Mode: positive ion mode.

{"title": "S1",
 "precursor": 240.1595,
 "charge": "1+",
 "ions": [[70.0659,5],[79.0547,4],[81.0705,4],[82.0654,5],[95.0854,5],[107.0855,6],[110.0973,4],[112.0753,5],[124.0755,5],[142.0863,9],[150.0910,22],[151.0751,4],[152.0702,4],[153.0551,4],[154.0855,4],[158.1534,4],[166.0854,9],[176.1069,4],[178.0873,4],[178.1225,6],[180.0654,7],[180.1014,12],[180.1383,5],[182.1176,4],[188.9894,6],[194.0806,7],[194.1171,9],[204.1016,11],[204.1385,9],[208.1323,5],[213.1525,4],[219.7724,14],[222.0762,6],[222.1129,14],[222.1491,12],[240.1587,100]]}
Ion formula C13H22NO3+; adduct and structure open. tR 1.5 min.
Peaks:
  m/z 70.0659 C4H8N+ loss of C9H14O3
  m/z 79.0547 C6H7+ loss of C7H15NO3
  m/z 81.0705 C6H9+ loss of C7H13NO3
  m/z 82.0654 C5H8N+ loss of C8H14O3
  m/z 95.0854 C7H11+ loss of C6H11NO3
  m/z 107.0855 C8H11+ loss of C5H11NO3
  m/z 110.0973 C7H12N+ loss of C6H10O3
  m/z 112.0753 C6H10NO+ loss of C7H12O2
  m/z 124.0755 C7H10NO+ loss of C6H12O2
  m/z 142.0863 C7H12NO2+ loss of C6H10O
  m/z 150.0910 C9H12NO+ loss of C4H10O2
  m/z 151.0751 C9H11O2+ loss of C4H11NO
  m/z 152.0702 C8H10NO2+ loss of C5H12O
  m/z 153.0551 C8H9O3+ loss of C5H13N
  m/z 158.1534 C9H20NO+ loss of C4H2O2
  m/z 176.1069 C11H14NO+ loss of C2H8O2
  m/z 178.0873 C10H12NO2+ loss of C3H10O
  m/z 178.1225 C11H16NO+ loss of C2H6O2
  m/z 180.1014 C10H14NO2+ loss of C3H8O
  m/z 180.1383 C11H18NO+ loss of C2H4O2
  m/z 182.1176 C10H16NO2+ loss of C3H6O
  m/z 194.1171 C11H16NO2+ loss of C2H6O
  m/z 204.1385 C13H18NO+ loss of 2 H2O
  m/z 222.1491 C13H20NO2+ loss of H2O
  m/z 240.1587 C13H22NO3+ precursor

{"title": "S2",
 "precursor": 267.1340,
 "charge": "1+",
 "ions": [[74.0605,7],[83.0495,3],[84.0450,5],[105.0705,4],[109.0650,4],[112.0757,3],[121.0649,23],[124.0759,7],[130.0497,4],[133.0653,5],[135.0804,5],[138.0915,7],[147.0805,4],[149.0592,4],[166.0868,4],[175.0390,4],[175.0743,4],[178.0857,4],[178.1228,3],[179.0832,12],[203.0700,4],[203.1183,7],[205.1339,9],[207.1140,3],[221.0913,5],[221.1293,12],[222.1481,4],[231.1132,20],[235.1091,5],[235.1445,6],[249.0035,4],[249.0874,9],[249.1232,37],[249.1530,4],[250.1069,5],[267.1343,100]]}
Ion C13H19N2O4+, likely [M+H]+ of C13H18N2O4; structure open. tR 1.6 min.
Peaks:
  m/z 74.0605 C3H8NO+ loss of C10H11NO3
  m/z 83.0495 C5H7O+ loss of C8H12N2O3
  m/z 84.0450 C4H6NO+ loss of C9H13NO3
  m/z 105.0705 C8H9+ loss of C5H10N2O4
  m/z 109.0650 C7H9O+ loss of C6H10N2O3
  m/z 112.0757 C6H10NO+ loss of C7H9NO3
  m/z 121.0649 C8H9O+ loss of C5H10N2O3
  m/z 124.0759 C7H10NO+ loss of C6H9NO3
  m/z 130.0497 C5H8NO3+ loss of C8H11NO
  m/z 133.0653 C9H9O+ loss of C4H10N2O3
  m/z 135.0804 C9H11O+ loss of C4H8N2O3
  m/z 138.0915 C8H12NO+ loss of C5H7NO3
  m/z 147.0805 C10H11O+ loss of C3H8N2O3
  m/z 149.0592 C9H9O2+ loss of C4H10N2O2
  m/z 166.0868 C9H12NO2+ loss of C4H7NO2
  m/z 175.0390 C10H7O3+ loss of C3H12N2O
  m/z 178.1228 C11H16NO+ loss of C2H3NO3
  m/z 203.0700 C12H11O3+ loss of CH8N2O
  m/z 203.1183 C12H15N2O+ loss of CH2O2 + H2O
  m/z 205.1339 C12H17N2O+ loss of CH2O3
  m/z 207.1140 C11H15N2O2+ loss of C2H4O2
  m/z 221.1293 C12H17N2O2+ loss of CH2O2
  m/z 231.1132 C13H15N2O2+ loss of 2 H2O
  m/z 235.1091 C12H15N2O3+ loss of CH4O
  m/z 249.1232 C13H17N2O3+ loss of H2O
  m/z 267.1343 C13H19N2O4+ precursor
Structure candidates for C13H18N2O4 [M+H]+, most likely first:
  NC(=O)CCC(NCCc1ccc(O)cc1)C(=O)O: 0.19
  gamma-glutamyltyramine, NC(CCC(=O)NCCc1ccc(O)cc1)C(=O)O: 0.10
  H-Thr-Phe-OH, CC(O)C(N)C(=O)NC(Cc1ccccc1)C(=O)O: 0.05
  NC(CCC(=O)O)C(=O)NCCc1ccc(O)cc1 (in silico): 0.04
  none of these: 0.62

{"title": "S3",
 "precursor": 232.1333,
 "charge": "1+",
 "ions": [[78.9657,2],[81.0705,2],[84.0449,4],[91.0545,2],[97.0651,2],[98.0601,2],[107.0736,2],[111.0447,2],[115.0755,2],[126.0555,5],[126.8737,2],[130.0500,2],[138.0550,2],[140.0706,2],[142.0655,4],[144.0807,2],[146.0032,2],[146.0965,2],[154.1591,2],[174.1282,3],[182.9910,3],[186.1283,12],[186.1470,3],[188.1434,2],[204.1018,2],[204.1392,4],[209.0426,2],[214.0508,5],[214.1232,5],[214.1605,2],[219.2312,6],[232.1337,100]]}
Ion formula C14H18NO2+; adduct and structure open. tR 2.0 min.
Peaks:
  m/z 81.0705 C6H9+ loss of C8H9NO2
  m/z 84.0449 C4H6NO+ loss of C10H12O
  m/z 91.0545 C7H7+ loss of C7H11NO2
  m/z 97.0651 C6H9O+ loss of C8H9NO
  m/z 98.0601 C5H8NO+ loss of C9H10O
  m/z 107.0736 C7H9N+•
  m/z 111.0447 C6H7O2+ loss of C8H11N
  m/z 115.0755 C6H11O2+ loss of C8H7N
  m/z 126.0555 C6H8NO2+ loss of C8H10
  m/z 138.0550 C7H8NO2+ loss of C7H10
  m/z 140.0706 C7H10NO2+ loss of C7H8
  m/z 142.0655 C10H8N+ loss of C4H10O2
  m/z 144.0807 C10H10N+ loss of C4H8O2
  m/z 146.0965 C10H12N+ loss of C4H6O2
  m/z 174.1282 C12H16N+ loss of C2H2O2
  m/z 186.1283 C13H16N+ loss of CH2O2
  m/z 188.1434 C13H18N+ loss of CO2
  m/z 204.1018 C12H14NO2+ loss of C2H4
  m/z 204.1392 C13H18NO+ loss of CO
  m/z 214.1232 C14H16NO+ loss of H2O
  m/z 232.1337 C14H18NO2+ precursor

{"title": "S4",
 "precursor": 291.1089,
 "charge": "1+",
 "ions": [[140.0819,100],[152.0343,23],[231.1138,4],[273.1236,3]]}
Best ion formula, uncertain: C13H15N4O4+. tR 2.0 min.
Peaks:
  m/z 140.0819 C6H10N3O+ loss of C7H5NO3
  m/z 152.0343 C7H6NO3+ loss of C6H9N3O

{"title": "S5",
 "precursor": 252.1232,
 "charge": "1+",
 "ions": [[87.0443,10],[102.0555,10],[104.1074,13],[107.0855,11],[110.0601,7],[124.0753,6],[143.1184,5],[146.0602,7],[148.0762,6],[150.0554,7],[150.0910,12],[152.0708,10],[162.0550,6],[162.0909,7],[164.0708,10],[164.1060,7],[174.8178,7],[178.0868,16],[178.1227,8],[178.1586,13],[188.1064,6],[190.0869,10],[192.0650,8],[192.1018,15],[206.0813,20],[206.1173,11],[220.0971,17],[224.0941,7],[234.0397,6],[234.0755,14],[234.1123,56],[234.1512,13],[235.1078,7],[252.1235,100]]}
Ion C13H18NO4+, likely [M+H]+ of C13H17NO4; structure open. tR 1.7 min.
Peaks:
  m/z 87.0443 C4H7O2+ loss of C9H11NO2
  m/z 102.0555 C4H8NO2+ loss of C9H10O2
  m/z 104.1074 C5H14NO+ loss of C8H4O3
  m/z 107.0855 C8H11+ loss of C5H7NO4
  m/z 110.0601 C6H8NO+ loss of C7H10O3
  m/z 124.0753 C7H10NO+ loss of C6H8O3
  m/z 146.0602 C9H8NO+ loss of C4H10O3
  m/z 148.0762 C9H10NO+ loss of C4H8O3
  m/z 150.0554 C8H8NO2+ loss of C5H10O2
  m/z 150.0910 C9H12NO+ loss of C4H6O3
  m/z 152.0708 C8H10NO2+ loss of C5H8O2
  m/z 162.0550 C9H8NO2+ loss of C4H10O2
  m/z 162.0909 C10H12NO+ loss of C3H6O3
  m/z 164.0708 C9H10NO2+ loss of C4H8O2
  m/z 178.0868 C10H12NO2+ loss of C3H6O2
  m/z 178.1227 C11H16NO+ loss of C2H2O3
  m/z 190.0869 C11H12NO2+ loss of C2H6O2
  m/z 192.1018 C11H14NO2+ loss of C2H4O2
  m/z 206.0813 C11H12NO3+ loss of C2H6O
  m/z 206.1173 C12H16NO2+ loss of CH2O2
  m/z 220.0971 C12H14NO3+ loss of CH4O
  m/z 234.1123 C13H16NO3+ loss of H2O
  m/z 252.1235 C13H18NO4+ precursor

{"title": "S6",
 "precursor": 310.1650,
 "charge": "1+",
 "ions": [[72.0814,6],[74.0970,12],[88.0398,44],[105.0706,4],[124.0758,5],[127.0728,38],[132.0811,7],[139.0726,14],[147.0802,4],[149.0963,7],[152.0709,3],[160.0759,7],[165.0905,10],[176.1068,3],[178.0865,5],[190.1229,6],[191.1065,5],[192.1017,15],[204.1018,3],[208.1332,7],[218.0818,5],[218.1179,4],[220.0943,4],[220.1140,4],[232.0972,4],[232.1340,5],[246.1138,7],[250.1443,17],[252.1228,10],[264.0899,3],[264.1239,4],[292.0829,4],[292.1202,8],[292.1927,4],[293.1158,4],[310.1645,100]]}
Ion formula C16H24NO5+; adduct and structure open. tR 2.0 min.
Peaks:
  m/z 72.0814 C4H10N+
  m/z 74.0970 C4H12N+
  m/z 88.0398 C3H6NO2+
  m/z 105.0706 C8H9+
  m/z 124.0758 C7H10NO+ loss of C9H14O4
  m/z 132.0811 C9H10N+ loss of C7H14O5
  m/z 147.0802 C10H11O+ loss of C6H13NO4
  m/z 149.0963 C10H13O+ loss of C6H11NO4
  m/z 152.0709 C8H10NO2+ loss of C8H14O3
  m/z 160.0759 C10H10NO+ loss of C6H14O4
  m/z 165.0905 C10H13O2+ loss of C6H11NO3
  m/z 176.1068 C11H14NO+ loss of C5H10O4
  m/z 178.0865 C10H12NO2+ loss of C6H12O3
  m/z 190.1229 C12H16NO+ loss of C4H8O4
  m/z 191.1065 C12H15O2+ loss of C4H9NO3
  m/z 192.1017 C11H14NO2+ loss of C5H10O3
  m/z 204.1018 C12H14NO2+ loss of C4H10O3
  m/z 208.1332 C12H18NO2+ loss of C4H6O3
  m/z 218.1179 C13H16NO2+ loss of C3H8O3
  m/z 232.0972 C13H14NO3+ loss of C3H10O2
  m/z 232.1340 C14H18NO2+ loss of C2H6O3
  m/z 246.1138 C14H16NO3+ loss of C2H8O2
  m/z 250.1443 C14H20NO3+ loss of C2H4O2
  m/z 252.1228 C13H18NO4+ loss of C3H6O
  m/z 264.1239 C14H18NO4+ loss of C2H6O
  m/z 310.1645 C16H24NO5+ precursor

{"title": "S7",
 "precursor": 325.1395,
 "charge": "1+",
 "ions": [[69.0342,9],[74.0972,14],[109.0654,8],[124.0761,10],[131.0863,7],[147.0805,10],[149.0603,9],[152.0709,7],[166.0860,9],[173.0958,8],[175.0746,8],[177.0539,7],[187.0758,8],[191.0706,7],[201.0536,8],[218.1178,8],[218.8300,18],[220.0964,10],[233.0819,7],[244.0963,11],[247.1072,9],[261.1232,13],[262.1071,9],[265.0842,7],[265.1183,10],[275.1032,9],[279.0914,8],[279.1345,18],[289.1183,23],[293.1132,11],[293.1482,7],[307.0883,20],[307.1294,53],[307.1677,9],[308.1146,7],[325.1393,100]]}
Ion formula C15H21N2O6+; adduct and structure open. tR 1.8 min.
Peaks:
  m/z 69.0342 C4H5O+
  m/z 74.0972 C4H12N+
  m/z 109.0654 C7H9O+
  m/z 124.0761 C7H10NO+
  m/z 131.0863 C10H11+ loss of C5H10N2O6
  m/z 147.0805 C10H11O+ loss of C5H10N2O5
  m/z 149.0603 C9H9O2+ loss of C6H12N2O4
  m/z 152.0709 C8H10NO2+ loss of C7H11NO4
  m/z 166.0860 C9H12NO2+ loss of C6H9NO4
  m/z 173.0958 C12H13O+ loss of C3H8N2O5
  m/z 187.0758 C12H11O2+ loss of C3H10N2O4
  m/z 191.0706 C11H11O3+ loss of C4H10N2O3
  m/z 218.1178 C13H16NO2+ loss of C2H5NO4
  m/z 220.0964 C12H14NO3+ loss of C3H7NO3
  m/z 233.0819 C13H13O4+ loss of C2H8N2O2
  m/z 261.1232 C14H17N2O3+ loss of CH2O2 + H2O
  m/z 262.1071 C14H16NO4+ loss of CH5NO2
  m/z 265.1183 C13H17N2O4+ loss of C2H4O2
  m/z 275.1032 C14H15N2O4+ loss of CH6O2
  m/z 279.1345 C14H19N2O4+ loss of CH2O2
  m/z 289.1183 C15H17N2O4+ loss of 2 H2O
  m/z 293.1132 C14H17N2O5+ loss of CH4O
  m/z 307.1294 C15H19N2O5+ loss of H2O
  m/z 308.1146 C15H18NO6+ loss of NH3
  m/z 325.1393 C15H21N2O6+ precursor

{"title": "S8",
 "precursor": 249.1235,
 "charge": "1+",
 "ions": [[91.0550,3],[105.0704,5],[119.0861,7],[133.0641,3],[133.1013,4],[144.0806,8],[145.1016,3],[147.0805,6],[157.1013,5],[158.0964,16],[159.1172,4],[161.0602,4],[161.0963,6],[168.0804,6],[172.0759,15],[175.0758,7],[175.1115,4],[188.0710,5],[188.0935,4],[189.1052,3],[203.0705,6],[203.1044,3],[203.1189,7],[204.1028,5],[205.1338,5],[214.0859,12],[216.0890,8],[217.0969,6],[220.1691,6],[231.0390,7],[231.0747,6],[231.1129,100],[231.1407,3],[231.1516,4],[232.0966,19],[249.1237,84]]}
Ion formula C13H17N2O3+; adduct and structure open. tR 2.0 min.
Peaks:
  m/z 105.0704 C8H9+ loss of C5H8N2O3
  m/z 119.0861 C9H11+ loss of C4H6N2O3
  m/z 133.1013 C10H13+ loss of C3H4N2O3
  m/z 144.0806 C10H10N+ loss of C3H7NO3
  m/z 147.0805 C10H11O+ loss of C3H6N2O2
  m/z 157.1013 C12H13+ loss of CH4N2O3
  m/z 158.0964 C11H12N+ loss of C2H5NO3
  m/z 159.1172 C12H15+ loss of CH2N2O3
  m/z 161.0602 C10H9O2+ loss of C3H8N2O
  m/z 161.0963 C11H13O+ loss of C2H4N2O2
  m/z 168.0804 C12H10N+ loss of CH7NO3
  m/z 172.0759 C11H10NO+ loss of C2H7NO2
  m/z 175.0758 C11H11O2+ loss of C2H6N2O
  m/z 188.0710 C11H10NO2+ loss of C2H7NO
  m/z 203.0705 C12H11O3+ loss of CH6N2
  m/z 203.1189 C12H15N2O+ loss of CH2O2
  m/z 204.1028 C12H14NO2+ loss of CH3NO
  m/z 205.1338 C12H17N2O+ loss of CO2
  m/z 214.0859 C13H12NO2+ loss of H2O + NH3
  m/z 217.0969 C12H13N2O2+ loss of CH4O
  m/z 231.1129 C13H15N2O2+ loss of H2O
  m/z 232.0966 C13H14NO3+ loss of NH3
  m/z 249.1237 C13H17N2O3+ precursor

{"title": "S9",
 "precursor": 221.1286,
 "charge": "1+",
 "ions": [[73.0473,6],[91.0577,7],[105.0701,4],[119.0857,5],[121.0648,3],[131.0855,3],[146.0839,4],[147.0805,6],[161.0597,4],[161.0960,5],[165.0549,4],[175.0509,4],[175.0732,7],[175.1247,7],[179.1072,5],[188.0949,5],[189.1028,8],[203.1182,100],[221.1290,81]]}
Ion C12H17N2O2+, likely [M+H]+ of C12H16N2O2; structure open. tR 2.0 min.
Peaks:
  m/z 119.0857 C9H11+ loss of C3H6N2O2
  m/z 147.0805 C10H11O+ loss of C2H6N2O
  m/z 161.0597 C10H9O2+ loss of C2H8N2
  m/z 161.0960 C11H13O+ loss of CH4N2O
  m/z 179.1072 C11H15O2+ loss of CH2N2
  m/z 189.1028 C11H13N2O+ loss of CH4O
  m/z 203.1182 C12H15N2O+ loss of H2O
  m/z 221.1290 C12H17N2O2+ precursor

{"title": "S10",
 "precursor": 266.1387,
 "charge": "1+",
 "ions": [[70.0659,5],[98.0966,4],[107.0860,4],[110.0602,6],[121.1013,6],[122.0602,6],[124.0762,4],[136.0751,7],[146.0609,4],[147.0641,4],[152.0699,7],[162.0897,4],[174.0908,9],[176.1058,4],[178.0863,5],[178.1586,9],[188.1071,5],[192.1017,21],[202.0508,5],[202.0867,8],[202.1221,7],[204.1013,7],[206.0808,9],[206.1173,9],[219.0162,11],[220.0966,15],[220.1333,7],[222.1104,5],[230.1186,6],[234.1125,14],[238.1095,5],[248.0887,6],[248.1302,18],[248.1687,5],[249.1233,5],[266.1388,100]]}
Ion formula C14H20NO4+; adduct and structure open. tR 2.1 min.
Peaks:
  m/z 70.0659 C4H8N+ loss of C10H12O4
  m/z 98.0966 C6H12N+ loss of C8H8O4
  m/z 107.0860 C8H11+ loss of C6H9NO4
  m/z 110.0602 C6H8NO+ loss of C8H12O3
  m/z 121.1013 C9H13+ loss of C5H7NO4
  m/z 122.0602 C7H8NO+ loss of C7H12O3
  m/z 124.0762 C7H10NO+ loss of C7H10O3
  m/z 136.0751 C8H10NO+ loss of C6H10O3
  m/z 146.0609 C9H8NO+ loss of C5H12O3
  m/z 174.0908 C11H12NO+ loss of C3H8O3
  m/z 178.0863 C10H12NO2+ loss of C4H8O2
  m/z 178.1586 C12H20N+ loss of C2O4
  m/z 188.1071 C12H14NO+ loss of C2H6O3
  m/z 192.1017 C11H14NO2+ loss of C3H6O2
  m/z 202.0867 C12H12NO2+ loss of C2H8O2
  m/z 206.0808 C11H12NO3+ loss of C3H8O
  m/z 206.1173 C12H16NO2+ loss of C2H4O2
  m/z 220.0966 C12H14NO3+ loss of C2H6O
  m/z 220.1333 C13H18NO2+ loss of CH2O2
  m/z 230.1186 C14H16NO2+ loss of 2 H2O
  m/z 234.1125 C13H16NO3+ loss of CH4O
  m/z 266.1388 C14H20NO4+ precursor

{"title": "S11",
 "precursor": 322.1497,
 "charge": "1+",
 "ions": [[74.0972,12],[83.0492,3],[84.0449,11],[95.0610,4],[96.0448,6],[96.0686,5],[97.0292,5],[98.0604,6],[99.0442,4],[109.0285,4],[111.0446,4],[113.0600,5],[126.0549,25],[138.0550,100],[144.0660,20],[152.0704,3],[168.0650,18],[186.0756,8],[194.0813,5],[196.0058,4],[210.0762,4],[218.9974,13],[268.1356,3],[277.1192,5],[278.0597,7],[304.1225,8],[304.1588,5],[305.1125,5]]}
Ion C13H24NO8+, likely [M+H]+ of C13H23NO8; structure open. tR 1.5 min.
Peaks:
  m/z 74.0972 C4H12N+
  m/z 84.0449 C4H6NO+
  m/z 96.0448 C5H6NO+
  m/z 97.0292 C5H5O2+
  m/z 98.0604 C5H8NO+
  m/z 109.0285 C6H5O2+
  m/z 111.0446 C6H7O2+
  m/z 113.0600 C6H9O2+
  m/z 126.0549 C6H8NO2+ loss of C7H16O6
  m/z 138.0550 C7H8NO2+ loss of C6H16O6
  m/z 144.0660 C6H10NO3+ loss of C7H14O5
  m/z 168.0650 C8H10NO3+ loss of C5H14O5
  m/z 186.0756 C8H12NO4+ loss of C5H12O4
  m/z 194.0813 C10H12NO3+ loss of C3H12O5
Structure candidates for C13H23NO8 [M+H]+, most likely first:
  COC(=O)C(C)OC1C(O)C(CO)OC(OC)C1NC(C)=O: 0.30
  CC(=O)NC1C(OCCCCC(=O)O)OC(CO)C(O)C1O: 0.03
  none of these: 0.67

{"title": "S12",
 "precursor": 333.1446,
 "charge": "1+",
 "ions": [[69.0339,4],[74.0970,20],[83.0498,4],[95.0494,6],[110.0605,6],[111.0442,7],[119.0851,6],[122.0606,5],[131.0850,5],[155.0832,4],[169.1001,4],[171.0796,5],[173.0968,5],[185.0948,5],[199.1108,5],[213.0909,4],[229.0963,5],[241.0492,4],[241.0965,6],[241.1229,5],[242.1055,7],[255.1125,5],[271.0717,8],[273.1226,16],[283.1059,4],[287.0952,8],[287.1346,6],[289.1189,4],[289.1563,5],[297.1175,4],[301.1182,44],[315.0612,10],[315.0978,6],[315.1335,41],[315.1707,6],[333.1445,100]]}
Ion formula C17H21N2O5+; adduct and structure open. tR 1.8 min.
Peaks:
  m/z 69.0339 C4H5O+
  m/z 74.0970 C4H12N+
  m/z 83.0498 C5H7O+
  m/z 95.0494 C6H7O+
  m/z 110.0605 C6H8NO+
  m/z 111.0442 C6H7O2+
  m/z 119.0851 C9H11+
  m/z 122.0606 C7H8NO+
  m/z 131.0850 C10H11+
  m/z 173.0968 C12H13O+ loss of C5H8N2O4
  m/z 213.0909 C14H13O2+ loss of C3H8N2O3
  m/z 241.0492 C14H9O4+ loss of C3H12N2O
  m/z 241.1229 C16H17O2+ loss of CH4N2O3
  m/z 242.1055 C14H14N2O2+•
  m/z 255.1125 C15H15N2O2+ loss of C2H6O3
  m/z 271.0717 C14H11N2O4+ loss of C3H10O
  m/z 289.1189 C15H17N2O4+ loss of C2H4O
  m/z 289.1563 C16H21N2O3+ loss of CO2
  m/z 301.1182 C16H17N2O4+ loss of CH4O
  m/z 333.1445 C17H21N2O5+ precursor

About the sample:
Source given for the study: environmental samples
Instrument: Q Exactive HF
Preparation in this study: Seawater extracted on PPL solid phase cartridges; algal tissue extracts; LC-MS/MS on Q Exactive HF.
Run details: setting: kelp forest site 2; material: seawater dissolved organic matter; water position: Benthos; extract: PPL solid phase extraction
Dataset: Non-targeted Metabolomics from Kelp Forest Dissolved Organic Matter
Keywords: Dissolved Organic Matter, DOM, Metabolomics, Kelp, Algae
MassIVE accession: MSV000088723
